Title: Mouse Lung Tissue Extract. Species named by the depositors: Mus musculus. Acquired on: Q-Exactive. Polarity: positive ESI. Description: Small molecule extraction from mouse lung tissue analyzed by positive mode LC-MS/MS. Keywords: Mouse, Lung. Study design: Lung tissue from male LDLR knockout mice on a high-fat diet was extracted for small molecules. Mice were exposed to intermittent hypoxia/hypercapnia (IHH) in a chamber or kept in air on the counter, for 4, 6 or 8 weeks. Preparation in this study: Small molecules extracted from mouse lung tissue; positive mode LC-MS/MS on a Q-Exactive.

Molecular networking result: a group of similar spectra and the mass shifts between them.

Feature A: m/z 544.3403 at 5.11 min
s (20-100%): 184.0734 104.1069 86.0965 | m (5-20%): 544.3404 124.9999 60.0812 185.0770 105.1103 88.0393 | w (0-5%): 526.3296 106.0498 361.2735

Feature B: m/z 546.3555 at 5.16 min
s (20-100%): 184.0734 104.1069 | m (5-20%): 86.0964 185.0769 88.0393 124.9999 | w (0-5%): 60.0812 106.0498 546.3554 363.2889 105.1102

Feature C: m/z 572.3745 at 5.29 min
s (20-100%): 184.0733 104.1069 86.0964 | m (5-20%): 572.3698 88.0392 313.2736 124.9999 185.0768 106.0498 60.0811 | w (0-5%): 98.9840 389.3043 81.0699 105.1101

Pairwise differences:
B vs A: delta m/z 2.0152, +H2
C vs B: delta m/z 26.0190, +C2H2

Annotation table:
B: Lipid: LPC 20:3 (C28H52NO7P, [M+H]+).
A: [M+H]+ of LPC 20:4, C28H50NO7P (rule-based lipid annotation).
C: [M+H]+ of C30H54NO7P. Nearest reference: LPC 22:4; the fit is partial.
